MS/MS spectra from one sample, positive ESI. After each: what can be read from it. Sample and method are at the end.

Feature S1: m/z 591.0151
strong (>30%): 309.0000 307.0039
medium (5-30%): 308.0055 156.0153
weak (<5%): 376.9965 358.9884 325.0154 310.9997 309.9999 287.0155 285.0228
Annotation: The ion is C20H18Cl2N8NaO4S2+. Likely class: Benzene and substituted derivatives. Confidence 0.97. It comes off at 3.8 min.

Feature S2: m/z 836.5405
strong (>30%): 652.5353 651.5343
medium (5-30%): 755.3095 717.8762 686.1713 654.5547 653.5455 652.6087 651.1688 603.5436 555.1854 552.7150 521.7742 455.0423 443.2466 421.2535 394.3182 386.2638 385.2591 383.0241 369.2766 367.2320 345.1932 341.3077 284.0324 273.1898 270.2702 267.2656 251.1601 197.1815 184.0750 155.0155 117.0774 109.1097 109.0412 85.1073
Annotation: Level 3: PS 40:6 | C46H78NO10P | [M+H]+. It comes off at 6.2 min.
Annotated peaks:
  284.0324 C11H11NO6P+
  341.3077 C24H39N+•
  369.2766 C18H42O5P+
  385.2591 C21H37O6+
  394.3182 C20H44NO6+
  421.2535 C31H33O+

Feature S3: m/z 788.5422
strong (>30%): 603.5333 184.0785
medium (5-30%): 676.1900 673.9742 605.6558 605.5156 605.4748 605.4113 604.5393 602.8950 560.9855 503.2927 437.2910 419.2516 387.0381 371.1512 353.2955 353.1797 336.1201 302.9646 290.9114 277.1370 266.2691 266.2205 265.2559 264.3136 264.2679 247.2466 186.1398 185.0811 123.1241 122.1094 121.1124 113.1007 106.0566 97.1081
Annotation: Fragments are those of a phosphatidylserine. Mass fits PS 36:2, C42H78NO10P, as [M+H]+. Sum composition; the individual chains are not resolved. It comes off at 6.3 min.
Annotated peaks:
  185.0811 C9H13O4+
  264.2679 C18H34N+
  336.1201 C13H23NO7P+
  437.2910 C25H41O6+
  603.5333 C39H71O4+ loss of C3H8NO6P
  605.4748 C37H65O6+ loss of C5H14NO4P
  605.5156 C38H69O5+ loss of C4H10NO5P

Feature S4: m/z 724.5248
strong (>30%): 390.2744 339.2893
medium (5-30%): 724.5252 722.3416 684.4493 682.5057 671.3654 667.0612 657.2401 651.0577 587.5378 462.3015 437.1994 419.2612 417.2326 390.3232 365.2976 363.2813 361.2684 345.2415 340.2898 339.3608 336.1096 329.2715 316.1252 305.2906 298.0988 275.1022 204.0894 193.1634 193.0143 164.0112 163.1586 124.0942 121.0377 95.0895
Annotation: The ion is C39H76NNaO7P+. This ion alone may not settle the call. Confidence 0.94. It comes off at 6.7 min.
Annotated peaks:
  275.1022 C10H21NaO5P+
  329.2715 C22H35NO+•
  339.2893 C21H39O3+
  339.3608 C23H47O+
  390.2744 C18H42NNaO4P+
  587.5378 C37H72NaO3+ loss of C2H4NO4P
  724.5252 C39H76NNaO7P+ (precursor)

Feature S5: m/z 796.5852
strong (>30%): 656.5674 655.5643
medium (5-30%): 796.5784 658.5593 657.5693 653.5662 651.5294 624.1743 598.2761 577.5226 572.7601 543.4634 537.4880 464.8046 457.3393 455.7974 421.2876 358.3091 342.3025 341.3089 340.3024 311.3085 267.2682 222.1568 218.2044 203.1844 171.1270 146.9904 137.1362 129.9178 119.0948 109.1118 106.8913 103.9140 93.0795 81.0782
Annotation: [M+H]+ of PE 40:4, C45H82NO8P (rule-based lipid annotation). Sum composition; the individual chains are not resolved. It comes off at 7.5 min.
Annotated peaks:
  267.2682 C18H35O+
  358.3091 C24H40NO+
  537.4880 C34H65O4+
  655.5643 C43H75O4+ loss of C2H8NO4P
  796.5784 C45H83NO8P+ (precursor)

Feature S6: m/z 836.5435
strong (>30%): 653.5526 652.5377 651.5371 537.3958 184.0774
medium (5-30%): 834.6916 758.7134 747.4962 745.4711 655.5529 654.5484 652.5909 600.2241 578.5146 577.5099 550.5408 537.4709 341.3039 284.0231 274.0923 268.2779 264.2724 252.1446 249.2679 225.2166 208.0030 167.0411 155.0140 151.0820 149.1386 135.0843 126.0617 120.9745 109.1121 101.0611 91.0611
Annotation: Lipid: PS 40:6 (C46H78NO10P, [M+H]+). It comes off at 8.2 min.
Annotated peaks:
  252.1446 C10H22NO6+
  274.0923 C11H16NO7+
  284.0231 C15H9O4P+•
  341.3039 C21H41O3+
  537.3958 C35H53O4+
  578.5146 C36H68NO4+
  651.5371 C43H71O4+ loss of C3H8NO6P
  653.5526 C43H73O4+ loss of C3H6NO6P
  654.5484 C42H72NO4+ loss of C4H7O6P
  655.5529 C39H75O7+ loss of C7H4NO3P
  745.4711 C42H68NO8P+•
  747.4962 C43H72O8P+ loss of C3H7NO2

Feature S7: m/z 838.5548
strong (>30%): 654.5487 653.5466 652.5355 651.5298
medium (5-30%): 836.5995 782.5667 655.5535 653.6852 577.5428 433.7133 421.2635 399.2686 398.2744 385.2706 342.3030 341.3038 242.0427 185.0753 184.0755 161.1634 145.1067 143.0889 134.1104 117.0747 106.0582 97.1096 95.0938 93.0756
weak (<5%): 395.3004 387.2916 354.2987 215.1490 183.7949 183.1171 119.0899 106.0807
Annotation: PS 40:5, C46H80NO10P, [M+H]+; phosphatidylserine by its class-specific fragments. Only the total of carbons and double bonds is known. It comes off at 9.5 min.
Annotated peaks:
  183.1171 C14H15+
  242.0427 C6H13NO7P+
  341.3038 C21H41O3+
  354.2987 C21H40NO3+
  385.2706 C18H42O6P+
  395.3004 C20H43O7+
  399.2686 C29H35O+
  651.5298 C36H76O7P+ loss of C10H5NO3
  782.5667 C44H81NO8P+ loss of C2O2

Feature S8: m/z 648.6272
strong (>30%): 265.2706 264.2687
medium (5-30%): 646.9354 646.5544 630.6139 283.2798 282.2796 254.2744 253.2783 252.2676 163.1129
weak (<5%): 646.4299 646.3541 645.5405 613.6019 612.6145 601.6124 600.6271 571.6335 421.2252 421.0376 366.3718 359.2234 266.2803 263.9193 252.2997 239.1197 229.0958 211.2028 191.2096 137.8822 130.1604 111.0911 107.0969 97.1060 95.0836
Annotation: Head-group and chain ions give ceramide: Cer 18:1;O2/24:1, C42H81NO3, [M+H]+. It comes off at 10.6 min.
Annotated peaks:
  252.2676 C17H34N+
  264.2687 C18H34N+
  282.2796 C18H36NO+
  366.3718 C24H48NO+

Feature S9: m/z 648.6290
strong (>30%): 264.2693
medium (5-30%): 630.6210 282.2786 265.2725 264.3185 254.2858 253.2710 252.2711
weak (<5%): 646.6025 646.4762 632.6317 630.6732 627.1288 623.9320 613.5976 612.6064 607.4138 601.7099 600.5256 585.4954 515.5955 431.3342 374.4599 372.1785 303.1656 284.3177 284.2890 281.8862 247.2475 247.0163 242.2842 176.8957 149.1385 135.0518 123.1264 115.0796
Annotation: [M+H]+ of Cer 18:1;O2/24:1, C42H81NO3 (rule-based lipid annotation). Double-bond positions are not determined. It comes off at 11.1 min.
Annotated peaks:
  264.2693 C18H34N+
  282.2786 C18H36NO+
  630.6210 C42H80NO2+ loss of H2O

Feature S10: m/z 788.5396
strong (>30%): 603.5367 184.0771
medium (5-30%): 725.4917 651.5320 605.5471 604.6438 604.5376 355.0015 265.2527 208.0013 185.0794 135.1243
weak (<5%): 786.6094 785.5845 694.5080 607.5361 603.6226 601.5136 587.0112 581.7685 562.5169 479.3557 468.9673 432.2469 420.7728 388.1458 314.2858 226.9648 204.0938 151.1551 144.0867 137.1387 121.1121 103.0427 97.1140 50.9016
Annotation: [M+H]+ of PS 36:2, C42H78NO10P (rule-based lipid annotation). Sum composition; the individual chains are not resolved. It comes off at 13.3 min.
Annotated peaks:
  208.0013 C5H7NO6P+
  265.2527 C18H33O+
  603.5367 C39H71O4+ loss of C3H8NO6P
  651.5320 C36H76O7P+ loss of C6H3NO3

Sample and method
Mass spectrometer: maXis
Preparation in this study: Frozen duodenum extracted with methanol-water (7:3); reverse-phase C18 LC-MS on a Bruker maXis impact HD, electrospray positive mode.
Study design: Untargeted metabolomics of duodenum tissue from germ-free and specific-pathogen-free mice to see how the gut microbiota shapes the small-intestine metabolome, including bile acids. Several animals per group, with QC mixes and blanks.
Run type: pooled QC
Method: C18 reverse phase, ESI positive, maXis impact HD
Project: GF vs. SPF Mouse Duodenum
